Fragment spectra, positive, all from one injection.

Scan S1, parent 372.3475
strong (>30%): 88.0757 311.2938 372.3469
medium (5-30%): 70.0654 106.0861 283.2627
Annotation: Likely formula C22H45NO3 ([M+H]+, ion C22H46NO3+). Estimated probability 0.96. Retention 10.4 min.
Candidates for C22H45NO3 [M+H]+, with the chance of each: N,N-bis(2-hydroxyethyl)octadecanamide, CCCCCCCCCCCCCCCCCC(=O)N(CCO)CCO 0.28; 2-(2-hydroxyethylamino)ethyl octadecanoate, CCCCCCCCCCCCCCCCCC(=O)OCCNCCO 0.24; not listed 0.48
Peaks: 372.3469 = C22H46NO3+ precursor; 311.2938 = C20H39O2+; 283.2627 = C18H35O2+; 106.0861 = C4H12NO2+; 88.0757 = C4H10NO+; 70.0654 = C4H8N+

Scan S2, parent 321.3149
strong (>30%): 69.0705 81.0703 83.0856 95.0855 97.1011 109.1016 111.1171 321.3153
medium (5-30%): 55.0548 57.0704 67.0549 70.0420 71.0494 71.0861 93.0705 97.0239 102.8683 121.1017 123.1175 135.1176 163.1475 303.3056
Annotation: The ion is C22H41O+. Estimated probability 1.00. Retention 10.8 min.
Peaks: 321.3153 = C22H41O+ precursor; 303.3056 = C22H39+; 163.1475 = C12H19+; 135.1176 = C10H15+; 123.1175 = C9H15+; 121.1017 = C9H13+; 111.1171 = C8H15+; 109.1016 = C8H13+; 97.1011 = C7H13+; 95.0855 = C7H11+; 93.0705 = C7H9+; 83.0856 = C6H11+; 81.0703 = C6H9+; 71.0861 = C5H11+; 71.0494 = C4H7O+; 69.0705 = C5H9+; 67.0549 = C5H7+; 57.0704 = C4H9+; 55.0548 = C4H7+

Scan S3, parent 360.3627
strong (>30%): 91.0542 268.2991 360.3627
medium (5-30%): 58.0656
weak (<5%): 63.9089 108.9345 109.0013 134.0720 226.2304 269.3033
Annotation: Cetalkonium, CCCCCCCCCCCCCCCC[N+](C)(C)Cc1ccccc1 or a close isomer (C25H46N, [M]+). Estimated probability 0.96. Retention 10.7 min.
Candidates for C25H46N [M]+, with the chance of each: Cetalkonium, CCCCCCCCCCCCCCCC[N+](C)(C)Cc1ccccc1 0.96; not listed 0.04
Peaks: 360.3627 = C25H46N+ precursor; 268.2991 = C18H38N+; 91.0542 = C7H7+; 58.0656 = C3H8N+

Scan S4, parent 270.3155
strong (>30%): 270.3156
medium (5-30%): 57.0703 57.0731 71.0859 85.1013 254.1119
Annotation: The ion is C18H40N+. Estimated probability 1.00. Retention 10.5 min.
Peaks: 270.3156 = C18H40N+ precursor; 85.1013 = C6H13+; 71.0859 = C5H11+; 57.0703 = C4H9+

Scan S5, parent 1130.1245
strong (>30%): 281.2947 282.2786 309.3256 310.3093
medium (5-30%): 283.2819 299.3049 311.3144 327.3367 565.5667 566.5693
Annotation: The ion is C72H145N4O4+. Estimated probability 0.91. Retention 11.3 min.
Candidates for C36H72N2O2 [2M+H]+, with the chance of each: N-[2-(hexadecanoylamino)ethyl]octadecanamide, CCCCCCCCCCCCCCCCCC(=O)NCCNC(=O)CCCCCCCCCCCCCCC 0.30; not listed 0.70
Peaks: 327.3367 = C20H43N2O+; 309.3256 = C20H41N2+; 299.3049 = C18H39N2O+; 282.2786 = C18H36NO+; 281.2947 = C18H37N2+

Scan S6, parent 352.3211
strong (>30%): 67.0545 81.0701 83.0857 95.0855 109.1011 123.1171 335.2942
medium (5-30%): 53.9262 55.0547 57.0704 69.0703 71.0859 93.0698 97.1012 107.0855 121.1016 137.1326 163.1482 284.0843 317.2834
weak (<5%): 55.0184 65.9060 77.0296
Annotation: Likely formula C22H38O2 ([M+NH4]+, ion C22H42NO2+). Estimated probability 0.90. Retention 10.7 min.
Peaks: 335.2942 = C22H39O2+; 317.2834 = C22H37O+; 163.1482 = C12H19+; 137.1326 = C10H17+; 123.1171 = C9H15+; 121.1016 = C9H13+; 109.1011 = C8H13+; 107.0855 = C8H11+; 97.1012 = C7H13+; 95.0855 = C7H11+; 93.0698 = C7H9+; 83.0857 = C6H11+; 81.0701 = C6H9+; 71.0859 = C5H11+; 69.0703 = C5H9+; 67.0545 = C5H7+; 57.0704 = C4H9+; 55.0547 = C4H7+; 55.0184 = C3H3O+

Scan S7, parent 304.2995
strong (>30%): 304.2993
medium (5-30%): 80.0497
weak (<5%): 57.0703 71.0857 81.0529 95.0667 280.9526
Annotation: Cetylpyridinium, CCCCCCCCCCCCCCCC[n+]1ccccc1 or a close isomer (C21H38N, [M]+). Estimated probability 0.97. Retention 10.6 min.
Candidates for C21H38N [M]+, with the chance of each: Cetylpyridinium, CCCCCCCCCCCCCCCC[n+]1ccccc1 0.97; not listed 0.03
Peaks: 304.2993 = C21H38N+ precursor; 80.0497 = C5H6N+; 71.0857 = C5H11+; 57.0703 = C4H9+

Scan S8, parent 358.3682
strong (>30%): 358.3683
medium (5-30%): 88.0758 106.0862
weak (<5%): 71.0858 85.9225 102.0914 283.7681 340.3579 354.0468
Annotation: The ion is C22H48NO2+. Estimated probability 1.00. Retention 10.5 min.
Peaks: 358.3683 = C22H48NO2+ precursor; 340.3579 = C22H46NO+; 71.0858 = C5H11+

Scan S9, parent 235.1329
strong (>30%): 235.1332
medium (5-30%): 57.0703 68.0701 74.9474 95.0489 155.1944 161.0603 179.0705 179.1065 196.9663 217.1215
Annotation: The ion is C14H19O3+. Estimated probability 0.96. Retention 10.4 min.
Peaks: 235.1332 = C14H19O3+ precursor; 217.1215 = C14H17O2+; 179.1065 = C11H15O2+; 179.0705 = C10H11O3+; 161.0603 = C10H9O2+; 95.0489 = C6H7O+; 57.0703 = C4H9+

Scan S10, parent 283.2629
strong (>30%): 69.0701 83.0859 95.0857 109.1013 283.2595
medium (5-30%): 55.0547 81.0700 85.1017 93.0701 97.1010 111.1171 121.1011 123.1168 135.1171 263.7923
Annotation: [M+H]+ of C18H34O2. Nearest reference: FA 18:1; the fit is partial. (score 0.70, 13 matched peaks). Retention 10.7 min.
Peaks: 135.1171 = C10H15+; 123.1168 = C9H15+; 121.1011 = C9H13+; 111.1171 = C8H15+; 109.1013 = C8H13+; 97.1010 = C7H13+; 95.0857 = C7H11+; 93.0701 = C7H9+; 85.1017 = C6H13+; 83.0859 = C6H11+; 81.0700 = C6H9+; 69.0701 = C5H9+; 55.0547 = C4H7+

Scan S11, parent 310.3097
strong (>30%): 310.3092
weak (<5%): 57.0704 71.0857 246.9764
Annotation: The ion is C20H40NO+. Estimated probability 0.94. Retention 11.3 min.
Peaks: 310.3092 = C20H40NO+ precursor; 71.0857 = C5H11+; 57.0704 = C4H9+

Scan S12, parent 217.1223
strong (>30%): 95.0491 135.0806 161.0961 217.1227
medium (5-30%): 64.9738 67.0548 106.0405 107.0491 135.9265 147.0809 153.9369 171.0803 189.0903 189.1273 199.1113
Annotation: The ion is C14H17O2+. Estimated probability 1.00. Retention 10.5 min.
Peaks: 217.1227 = C14H17O2+ precursor; 199.1113 = C14H15O+; 189.1273 = C13H17O+; 189.0903 = C12H13O2+; 171.0803 = C12H11O+; 161.0961 = C11H13O+; 147.0809 = C10H11O+; 135.0806 = C9H11O+; 107.0491 = C7H7O+; 106.0405 = C7H6O+•; 95.0491 = C6H7O+; 67.0548 = C5H7+

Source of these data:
Acquired on: Q Exactive
Study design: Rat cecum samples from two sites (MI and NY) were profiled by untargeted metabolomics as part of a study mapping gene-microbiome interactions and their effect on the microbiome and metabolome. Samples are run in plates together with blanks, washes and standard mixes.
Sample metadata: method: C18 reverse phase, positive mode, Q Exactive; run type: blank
Data set: CMI - SEED - Cecum Metabolomics
Accession: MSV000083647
